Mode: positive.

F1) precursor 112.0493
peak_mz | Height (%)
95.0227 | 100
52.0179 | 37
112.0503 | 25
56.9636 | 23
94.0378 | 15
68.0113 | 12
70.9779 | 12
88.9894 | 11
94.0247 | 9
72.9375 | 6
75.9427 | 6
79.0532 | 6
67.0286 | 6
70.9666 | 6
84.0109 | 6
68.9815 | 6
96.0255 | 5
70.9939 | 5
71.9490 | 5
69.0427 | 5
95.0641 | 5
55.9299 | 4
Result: Likely formula C4H5N3O ([M+H]+, ion C4H6N3O+). (p = 1.00). tR 2.1 min.
Structure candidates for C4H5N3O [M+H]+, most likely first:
  Cytosine, N=c1ccnc(O)[nH]1 (10%)
  none of these (90%)
Peaks:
  52.0179 C3H2N+ loss of CH4N2O
  67.0286 C3H3N2+ loss of CH3NO
  95.0227 C4H3N2O+ loss of NH3
  112.0503 precursor

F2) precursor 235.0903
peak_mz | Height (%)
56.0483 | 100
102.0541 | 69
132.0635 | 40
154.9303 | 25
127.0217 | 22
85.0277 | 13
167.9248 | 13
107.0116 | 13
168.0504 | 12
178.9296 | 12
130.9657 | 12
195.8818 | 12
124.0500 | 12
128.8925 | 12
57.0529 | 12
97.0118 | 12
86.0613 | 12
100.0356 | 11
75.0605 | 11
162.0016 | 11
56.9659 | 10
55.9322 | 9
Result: Likely formula C8H14N2O6 ([M+H]+, ion C8H15N2O6+). (p = 0.97). tR 2.2 min.
Structure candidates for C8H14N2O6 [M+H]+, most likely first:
  Ethylenediaminetriacetic acid, O=C(O)CNCCN(CC(=O)O)CC(=O)O (38%)
  none of these (62%)
Peaks:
  56.0483 C3H6N+
  85.0277 C4H5O2+
  97.0118 CH5O5+
  102.0541 C4H8NO2+
  124.0500 C7H8O2+•
  127.0217 C2H7O6+
  132.0635 C5H10NO3+
  162.0016 C4H4NO6+ loss of C4H11N

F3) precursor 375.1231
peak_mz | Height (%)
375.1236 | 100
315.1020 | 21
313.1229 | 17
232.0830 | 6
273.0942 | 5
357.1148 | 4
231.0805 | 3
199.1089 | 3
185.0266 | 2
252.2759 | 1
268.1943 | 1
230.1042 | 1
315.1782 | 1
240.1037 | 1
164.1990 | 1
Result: Likely formula C14H24O10 ([M+Na]+, ion C14H24NaO10+). (p = 0.94). tR 5.0 min.
Structure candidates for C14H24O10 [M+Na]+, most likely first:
  CCOC1OC(COC(=O)CC(C)(O)CC(=O)O)C(O)C(O)C1O (11%)
  CCOC1OC(CO)C(OC(=O)CC(C)(O)CC(=O)O)C(O)C1O (3%)
  none of these (86%)
Peaks:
  185.0266 C4H9O8+
  231.0805 C8H16NaO6+
  273.0942 C12H17O7+
  313.1229 C13H22NaO7+ loss of CH2O3
  315.1020 C12H20NaO8+ loss of C2H4O2
  357.1148 C14H22NaO9+ loss of H2O
  375.1236 precursor

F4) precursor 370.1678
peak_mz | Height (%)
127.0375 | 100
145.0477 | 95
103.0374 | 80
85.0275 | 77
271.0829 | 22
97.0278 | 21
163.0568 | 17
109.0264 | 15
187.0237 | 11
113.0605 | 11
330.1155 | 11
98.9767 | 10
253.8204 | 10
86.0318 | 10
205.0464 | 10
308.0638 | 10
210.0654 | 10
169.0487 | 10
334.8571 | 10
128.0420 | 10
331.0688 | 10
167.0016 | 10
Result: Likely formula C14H24O10 ([M+NH4]+, ion C14H28NO10+). (p = 0.95). tR 5.0 min.
Structure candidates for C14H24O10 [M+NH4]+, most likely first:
  CCOC1OC(COC(=O)CC(C)(O)CC(=O)O)C(O)C(O)C1O (23%)
  CCOC1OC(CO)C(OC(=O)CC(C)(O)CC(=O)O)C(O)C1O (7%)
  none of these (70%)
Peaks:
  85.0275 C4H5O2+
  97.0278 C5H5O2+
  103.0374 C4H7O3+
  127.0375 C6H7O3+
  145.0477 C6H9O4+
  169.0487 C8H9O4+

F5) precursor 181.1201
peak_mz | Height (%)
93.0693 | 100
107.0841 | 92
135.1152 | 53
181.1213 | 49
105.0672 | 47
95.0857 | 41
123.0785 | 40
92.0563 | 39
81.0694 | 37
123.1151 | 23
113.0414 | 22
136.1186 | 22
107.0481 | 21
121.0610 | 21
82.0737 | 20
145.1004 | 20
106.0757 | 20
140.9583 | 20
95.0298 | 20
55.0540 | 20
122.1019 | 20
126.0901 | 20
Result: The ion is C11H17O2+. (p = 0.99). tR 25.7 min.
Structure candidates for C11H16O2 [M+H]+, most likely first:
  Dihydroactinidiolide, CC1(C)CCCC2(C)OC(=O)C=C12 (24%)
  2,6-dimethyl-3-oxatricyclo[5.2.1.02,6]decan-4-one, CC12CC(=O)OC1(C)C1CCC2C1 (5%)
  10-methyl-2-oxatricyclo[6.3.0.01,5]undecan-3-one, CC1CC2CCC3CC(=O)OC32C1 (5%)
  1,2,2-trimethyl-4-oxatricyclo[4.2.1.03,7]nonan-5-one, CC12CC3C(=O)OC(C3C1)C2(C)C (4%)
  10,10-dimethyl-4-oxatricyclo[5.2.1.01,5]decan-3-one, CC1(C)C2CCC13CC(=O)OC3C2 (4%)
  none of these (58%)
Peaks:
  55.0540 C4H7+
  81.0694 C6H9+
  93.0693 C7H9+ loss of C4H8O2
  95.0857 C7H11+ loss of C4H6O2
  107.0481 C7H7O+ loss of C4H10O
  107.0841 C8H11+ loss of C3H6O2
  123.0785 C8H11O+ loss of C3H6O
  123.1151 C9H15+ loss of C2H2O2
  135.1152 C10H15+ loss of CH2O2
  145.1004 C11H13+ loss of 2 H2O
  181.1213 precursor

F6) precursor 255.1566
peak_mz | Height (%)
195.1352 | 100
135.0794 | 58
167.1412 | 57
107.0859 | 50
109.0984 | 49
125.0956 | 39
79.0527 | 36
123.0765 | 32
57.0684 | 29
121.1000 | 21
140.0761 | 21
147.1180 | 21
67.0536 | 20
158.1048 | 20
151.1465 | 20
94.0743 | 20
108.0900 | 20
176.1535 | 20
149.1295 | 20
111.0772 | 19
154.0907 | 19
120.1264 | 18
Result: The ion is C14H23O4+. (p = 0.95). tR 26.4 min.
Peaks:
  57.0684 C4H9+
  67.0536 C5H7+
  79.0527 C6H7+
  121.1000 C9H13+
  125.0956 C8H13O+
  135.0794 C9H11O+
  151.1465 C11H19+
  167.1412 C11H19O+ loss of C3H4O3
  176.1535 C13H20+•
  195.1352 C12H19O2+ loss of C2H4O2

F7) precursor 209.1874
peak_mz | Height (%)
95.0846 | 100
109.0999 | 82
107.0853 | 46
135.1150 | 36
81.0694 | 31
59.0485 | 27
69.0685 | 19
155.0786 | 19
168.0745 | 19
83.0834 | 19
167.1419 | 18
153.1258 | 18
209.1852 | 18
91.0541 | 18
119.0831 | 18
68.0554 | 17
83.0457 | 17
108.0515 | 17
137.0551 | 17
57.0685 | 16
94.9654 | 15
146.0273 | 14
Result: The ion is C14H25O+. (p = 0.90). tR 27.9 min.
Peaks:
  57.0685 C4H9+
  59.0485 C3H7O+
  69.0685 C5H9+
  81.0694 C6H9+
  91.0541 C7H7+
  95.0846 C7H11+
  107.0853 C8H11+
  109.0999 C8H13+
  135.1150 C10H15+ loss of C4H10O
  153.1258 C10H17O+ loss of C4H8
  167.1419 C11H19O+ loss of C3H6

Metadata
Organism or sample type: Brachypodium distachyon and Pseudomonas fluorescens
Acquired on: 6520 Quadrupole Time-of-Flight LC/MS
Material: plant growth solution
Strain: Bd21 and SBW25
Title: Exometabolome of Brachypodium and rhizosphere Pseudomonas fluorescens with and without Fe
Keywords: Grass, Pseudomonas, Iron deficiency, Phytosiderophore
MassIVE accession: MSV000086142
